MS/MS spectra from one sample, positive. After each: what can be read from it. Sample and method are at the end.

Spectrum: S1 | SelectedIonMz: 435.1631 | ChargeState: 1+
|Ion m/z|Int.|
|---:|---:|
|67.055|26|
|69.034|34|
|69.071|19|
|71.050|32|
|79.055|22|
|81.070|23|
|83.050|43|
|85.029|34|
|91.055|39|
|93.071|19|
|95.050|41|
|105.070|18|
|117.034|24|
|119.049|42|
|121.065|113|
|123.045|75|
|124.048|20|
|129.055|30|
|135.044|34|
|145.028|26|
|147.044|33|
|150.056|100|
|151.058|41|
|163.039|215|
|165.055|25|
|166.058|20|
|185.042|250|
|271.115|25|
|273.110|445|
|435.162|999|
Likely formula C20H28O9 ([M+Na]+, ion C20H28NaO9+). (p = 0.97). Collision energy 27.5.
Peaks:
m/z 435.162 C20H28NaO9+ (precursor)
m/z 273.110 C14H18NaO4+ (C6H10O5 lost)
m/z 185.042 C6H10NaO5+
m/z 165.055 C9H9O3+
m/z 163.039 C9H7O3+
m/z 147.044 C9H7O2+
m/z 145.028 C9H5O2+
m/z 135.044 C8H7O2+
m/z 129.055 C6H9O3+
m/z 123.045 C7H7O2+
m/z 121.065 C8H9O+
m/z 119.049 C8H7O+
m/z 117.034 C8H5O+
m/z 105.070 C8H9+
m/z 95.050 C6H7O+
m/z 93.071 C7H9+
m/z 91.055 C7H7+
m/z 85.029 C4H5O2+
m/z 83.050 C5H7O+
m/z 81.070 C6H9+
m/z 79.055 C6H7+
m/z 71.050 C4H7O+
m/z 69.071 C5H9+
m/z 69.034 C4H5O+
m/z 67.055 C5H7+

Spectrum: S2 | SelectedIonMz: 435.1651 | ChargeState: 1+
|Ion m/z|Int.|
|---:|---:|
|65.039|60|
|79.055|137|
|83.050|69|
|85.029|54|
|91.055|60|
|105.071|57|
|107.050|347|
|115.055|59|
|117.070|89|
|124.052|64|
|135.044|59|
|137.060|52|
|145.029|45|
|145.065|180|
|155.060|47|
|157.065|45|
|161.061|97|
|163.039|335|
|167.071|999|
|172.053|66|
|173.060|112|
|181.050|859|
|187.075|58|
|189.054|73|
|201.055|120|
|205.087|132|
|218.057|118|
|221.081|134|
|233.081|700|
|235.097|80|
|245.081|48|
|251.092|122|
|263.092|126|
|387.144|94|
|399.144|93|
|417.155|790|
Likely formula C22H26O9 ([M+H]+, ion C22H27O9+). Likely class: Furanoid lignans. (p = 0.96). Collision energy 27.5.
Peaks:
m/z 417.155 C22H25O8+ (H2O lost)
m/z 399.144 C22H23O7+ (2 H2O lost)
m/z 387.144 C21H23O7+ (CH4O2 lost)
m/z 263.092 C14H15O5+ (C8H12O4 lost)
m/z 251.092 C13H15O5+ (C9H12O4 lost)
m/z 245.081 C14H13O4+ (C8H14O5 lost)
m/z 235.097 C13H15O4+
m/z 233.081 C13H13O4+
m/z 221.081 C12H13O4+
m/z 218.057 C12H10O4+•
m/z 205.087 C12H13O3+
m/z 201.055 C12H9O3+
m/z 189.054 C11H9O3+
m/z 187.075 C12H11O2+
m/z 181.050 C9H9O4+
m/z 173.060 C11H9O2+
m/z 167.071 C9H11O3+
m/z 163.039 C9H7O3+
m/z 161.061 C10H9O2+
m/z 157.065 C11H9O+
m/z 145.065 C10H9O+
m/z 145.029 C9H5O2+
m/z 137.060 C8H9O2+
m/z 135.044 C8H7O2+
m/z 117.070 C9H9+
m/z 115.055 C9H7+
m/z 107.050 C7H7O+
m/z 105.071 C8H9+
m/z 91.055 C7H7+
m/z 85.029 C4H5O2+
m/z 83.050 C5H7O+
m/z 79.055 C6H7+
m/z 65.039 C5H5+
Chance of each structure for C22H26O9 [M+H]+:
0.45 Ciwujiatone, COc1cc(C(=O)C2COC(c3cc(OC)c(O)c(OC)c3)C2CO)cc(OC)c1O
0.03 COc1cc(C2OCC3C2COC3(O)c2cc(OC)c(O)c(OC)c2)cc(OC)c1O (in silico)
0.52 not listed

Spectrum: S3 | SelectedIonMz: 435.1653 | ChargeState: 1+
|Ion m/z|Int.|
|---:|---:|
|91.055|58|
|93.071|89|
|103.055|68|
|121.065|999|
Likely formula C22H26O9 ([M+H]+, ion C22H27O9+). (p = 0.89). Collision energy 27.5.
Peaks:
m/z 121.065 C8H9O+
m/z 103.055 C8H7+
m/z 93.071 C7H9+
m/z 91.055 C7H7+

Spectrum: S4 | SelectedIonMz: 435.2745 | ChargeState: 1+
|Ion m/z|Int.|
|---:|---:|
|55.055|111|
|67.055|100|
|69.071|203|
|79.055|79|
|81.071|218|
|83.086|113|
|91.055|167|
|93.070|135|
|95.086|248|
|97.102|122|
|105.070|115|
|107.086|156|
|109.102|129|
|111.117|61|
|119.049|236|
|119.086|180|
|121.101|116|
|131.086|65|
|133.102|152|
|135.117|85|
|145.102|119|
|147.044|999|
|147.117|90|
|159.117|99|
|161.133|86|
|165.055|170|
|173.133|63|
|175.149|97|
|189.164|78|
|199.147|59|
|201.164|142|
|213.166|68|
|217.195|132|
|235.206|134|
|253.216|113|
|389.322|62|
Likely formula C25H38O6 ([M+H]+, ion C25H39O6+). (p = 0.95). Collision energy 27.5.
Peaks:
m/z 253.216 C16H29O2+ (C9H10O4 lost)
m/z 235.206 C16H27O+
m/z 217.195 C16H25+
m/z 201.164 C15H21+
m/z 189.164 C14H21+
m/z 175.149 C13H19+
m/z 173.133 C13H17+
m/z 165.055 C9H9O3+
m/z 161.133 C12H17+
m/z 159.117 C12H15+
m/z 147.117 C11H15+
m/z 147.044 C9H7O2+
m/z 145.102 C11H13+
m/z 135.117 C10H15+
m/z 133.102 C10H13+
m/z 131.086 C10H11+
m/z 121.101 C9H13+
m/z 119.086 C9H11+
m/z 119.049 C8H7O+
m/z 111.117 C8H15+
m/z 109.102 C8H13+
m/z 107.086 C8H11+
m/z 105.070 C8H9+
m/z 97.102 C7H13+
m/z 95.086 C7H11+
m/z 93.070 C7H9+
m/z 91.055 C7H7+
m/z 83.086 C6H11+
m/z 81.071 C6H9+
m/z 79.055 C6H7+
m/z 69.071 C5H9+
m/z 67.055 C5H7+
m/z 55.055 C4H7+

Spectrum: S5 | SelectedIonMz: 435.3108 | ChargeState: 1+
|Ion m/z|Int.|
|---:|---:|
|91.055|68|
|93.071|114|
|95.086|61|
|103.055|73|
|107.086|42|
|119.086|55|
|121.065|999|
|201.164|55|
Tentative composition C26H43O5+. (p = 0.89). Collision energy 27.5.
Peaks:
m/z 201.164 C15H21+
m/z 121.065 C8H9O+
m/z 119.086 C9H11+
m/z 107.086 C8H11+
m/z 103.055 C8H7+
m/z 95.086 C7H11+
m/z 93.071 C7H9+
m/z 91.055 C7H7+

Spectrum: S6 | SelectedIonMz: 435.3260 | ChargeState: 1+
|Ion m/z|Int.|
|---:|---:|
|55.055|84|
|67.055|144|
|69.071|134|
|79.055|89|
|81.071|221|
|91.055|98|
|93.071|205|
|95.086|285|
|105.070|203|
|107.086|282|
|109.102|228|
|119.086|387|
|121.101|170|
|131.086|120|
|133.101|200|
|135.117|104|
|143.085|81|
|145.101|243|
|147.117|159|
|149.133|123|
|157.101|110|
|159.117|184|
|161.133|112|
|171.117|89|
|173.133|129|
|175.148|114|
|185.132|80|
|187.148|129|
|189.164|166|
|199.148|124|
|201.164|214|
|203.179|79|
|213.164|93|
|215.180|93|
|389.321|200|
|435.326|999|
The ion is C30H43O2+. Likely class: Prenol lipids. (p = 1.00). Collision energy 27.5.
Peaks:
m/z 435.326 C30H43O2+ (precursor)
m/z 389.321 C29H41+ (CH2O2 lost)
m/z 215.180 C16H23+
m/z 213.164 C16H21+
m/z 203.179 C15H23+
m/z 201.164 C15H21+
m/z 199.148 C15H19+
m/z 189.164 C14H21+
m/z 187.148 C14H19+
m/z 185.132 C14H17+
m/z 175.148 C13H19+
m/z 173.133 C13H17+
m/z 171.117 C13H15+
m/z 161.133 C12H17+
m/z 159.117 C12H15+
m/z 157.101 C12H13+
m/z 149.133 C11H17+
m/z 147.117 C11H15+
m/z 145.101 C11H13+
m/z 143.085 C11H11+
m/z 135.117 C10H15+
m/z 133.101 C10H13+
m/z 131.086 C10H11+
m/z 121.101 C9H13+
m/z 119.086 C9H11+
m/z 109.102 C8H13+
m/z 107.086 C8H11+
m/z 105.070 C8H9+
m/z 95.086 C7H11+
m/z 93.071 C7H9+
m/z 91.055 C7H7+
m/z 81.071 C6H9+
m/z 79.055 C6H7+
m/z 69.071 C5H9+
m/z 67.055 C5H7+
m/z 55.055 C4H7+

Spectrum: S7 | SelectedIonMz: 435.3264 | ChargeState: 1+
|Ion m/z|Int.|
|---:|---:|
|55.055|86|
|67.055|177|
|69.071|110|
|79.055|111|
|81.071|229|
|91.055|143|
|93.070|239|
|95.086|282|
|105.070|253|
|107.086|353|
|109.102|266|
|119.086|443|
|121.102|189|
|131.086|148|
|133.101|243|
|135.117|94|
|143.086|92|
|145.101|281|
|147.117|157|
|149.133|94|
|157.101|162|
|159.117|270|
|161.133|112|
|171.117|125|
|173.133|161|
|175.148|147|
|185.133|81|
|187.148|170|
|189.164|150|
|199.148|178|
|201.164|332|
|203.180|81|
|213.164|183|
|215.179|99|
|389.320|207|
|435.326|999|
The ion is C30H43O2+. (p = 1.00). Collision energy 27.5.
Peaks:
m/z 435.326 C30H43O2+ (precursor)
m/z 389.320 C29H41+ (CH2O2 lost)
m/z 215.179 C16H23+
m/z 213.164 C16H21+
m/z 203.180 C15H23+
m/z 201.164 C15H21+
m/z 199.148 C15H19+
m/z 189.164 C14H21+
m/z 187.148 C14H19+
m/z 185.133 C14H17+
m/z 175.148 C13H19+
m/z 173.133 C13H17+
m/z 171.117 C13H15+
m/z 161.133 C12H17+
m/z 159.117 C12H15+
m/z 157.101 C12H13+
m/z 149.133 C11H17+
m/z 147.117 C11H15+
m/z 145.101 C11H13+
m/z 143.086 C11H11+
m/z 135.117 C10H15+
m/z 133.101 C10H13+
m/z 131.086 C10H11+
m/z 121.102 C9H13+
m/z 119.086 C9H11+
m/z 109.102 C8H13+
m/z 107.086 C8H11+
m/z 105.070 C8H9+
m/z 95.086 C7H11+
m/z 93.070 C7H9+
m/z 91.055 C7H7+
m/z 81.071 C6H9+
m/z 79.055 C6H7+
m/z 69.071 C5H9+
m/z 67.055 C5H7+
m/z 55.055 C4H7+

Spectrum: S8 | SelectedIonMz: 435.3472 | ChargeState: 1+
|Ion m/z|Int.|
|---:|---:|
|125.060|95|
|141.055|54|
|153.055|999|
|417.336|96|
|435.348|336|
The ion is C27H47O4+. (p = 1.00). Collision energy 27.5.
Peaks:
m/z 435.348 C27H47O4+ (precursor)
m/z 417.336 C27H45O3+ (H2O lost)
m/z 153.055 C8H9O3+
m/z 141.055 C7H9O3+
m/z 125.060 C7H9O2+

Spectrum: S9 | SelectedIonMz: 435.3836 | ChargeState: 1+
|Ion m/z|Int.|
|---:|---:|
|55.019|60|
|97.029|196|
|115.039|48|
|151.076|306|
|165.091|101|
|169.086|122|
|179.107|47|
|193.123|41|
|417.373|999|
Likely formula C28H50O3 ([M+H]+, ion C28H51O3+). (p = 0.87). Collision energy 27.5.
Peaks:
m/z 417.373 C28H49O2+ (H2O lost)
m/z 193.123 C12H17O2+
m/z 179.107 C11H15O2+
m/z 169.086 C9H13O3+
m/z 165.091 C10H13O2+
m/z 151.076 C9H11O2+
m/z 115.039 C5H7O3+
m/z 97.029 C5H5O2+
m/z 55.019 C3H3O+

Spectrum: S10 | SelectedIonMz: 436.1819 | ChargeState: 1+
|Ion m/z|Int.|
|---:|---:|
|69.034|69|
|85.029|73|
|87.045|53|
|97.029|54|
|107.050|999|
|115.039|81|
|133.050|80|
Likely formula C18H26O11 ([M+NH4]+, ion C18H30NO11+). (p = 1.00). Collision energy 27.5.
Peaks:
m/z 133.050 C5H9O4+
m/z 115.039 C5H7O3+
m/z 107.050 C7H7O+
m/z 97.029 C5H5O2+
m/z 87.045 C4H7O2+
m/z 85.029 C4H5O2+
m/z 69.034 C4H5O+
Chance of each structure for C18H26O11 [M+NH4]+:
0.07 OCc1ccccc1OC1OC(COC2OCC(O)(CO)C2O)C(O)C(O)C1O
0.07 OCc1ccc(OC2OC(COC3OCC(O)(CO)C3O)C(O)C(O)C2O)cc1
0.06 OCC1(O)COC(OCC2OC(OCc3ccc(O)cc3)C(O)C(O)C2O)C1O
0.04 OCC1OC(OCc2ccc(O)cc2)C(O)C(O)C1(O)C1OCC(O)(CO)C1O
0.76 not listed

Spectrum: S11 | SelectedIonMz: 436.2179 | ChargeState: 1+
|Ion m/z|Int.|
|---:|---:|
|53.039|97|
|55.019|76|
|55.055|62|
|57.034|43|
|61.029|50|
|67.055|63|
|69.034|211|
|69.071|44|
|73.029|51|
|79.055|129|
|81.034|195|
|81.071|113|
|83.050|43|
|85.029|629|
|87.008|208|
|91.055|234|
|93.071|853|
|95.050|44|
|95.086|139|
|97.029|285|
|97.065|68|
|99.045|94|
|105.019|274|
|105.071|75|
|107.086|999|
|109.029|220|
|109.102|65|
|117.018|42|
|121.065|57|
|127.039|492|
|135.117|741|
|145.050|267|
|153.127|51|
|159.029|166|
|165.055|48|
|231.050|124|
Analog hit: 2-[(2E)-4-hydroxy-3,7-dimethylocta-2,6-dienoxy]-6-(hydroxymethyl)oxane-3,4,5-triol | CC(C)=CCC(O)C(C)=CCOC1OC(CO)C(O)C(O)C1O | [M+NH4]+ | delta +86.0004 | +C3H2O3. 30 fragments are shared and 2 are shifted. That gives C19H30O10 ([M+NH4]+). Treat the relationship as a lead only. Collision energy 27.5.
Peaks:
m/z 165.055 C9H9O3+
m/z 159.029 C6H7O5+
m/z 145.050 C6H9O4+
m/z 135.117 C10H15+
m/z 127.039 C6H7O3+
m/z 109.102 C8H13+
m/z 109.029 C6H5O2+
m/z 107.086 C8H11+
m/z 105.071 C8H9+
m/z 99.045 C5H7O2+
m/z 97.065 C6H9O+
m/z 97.029 C5H5O2+
m/z 95.086 C7H11+
m/z 95.050 C6H7O+
m/z 93.071 C7H9+
m/z 91.055 C7H7+
m/z 85.029 C4H5O2+
m/z 83.050 C5H7O+
m/z 81.071 C6H9+
m/z 81.034 C5H5O+
m/z 79.055 C6H7+
m/z 73.029 C3H5O2+
m/z 69.071 C5H9+
m/z 69.034 C4H5O+
m/z 67.055 C5H7+
m/z 61.029 C2H5O2+
m/z 57.034 C3H5O+
m/z 55.055 C4H7+
m/z 55.019 C3H3O+
m/z 53.039 C4H5+

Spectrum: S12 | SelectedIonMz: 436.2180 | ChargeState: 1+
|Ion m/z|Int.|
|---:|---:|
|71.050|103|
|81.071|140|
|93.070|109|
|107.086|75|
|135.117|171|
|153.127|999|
Likely formula C19H30O10 ([M+NH4]+, ion C19H34NO10+). (p = 1.00). Collision energy 27.5.
Peaks:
m/z 153.127 C10H17O+
m/z 135.117 C10H15+
m/z 107.086 C8H11+
m/z 93.070 C7H9+
m/z 81.071 C6H9+
m/z 71.050 C4H7O+

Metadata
Source given for the study: Osmanthus fragrans
MS platform: Q Exactive
Study: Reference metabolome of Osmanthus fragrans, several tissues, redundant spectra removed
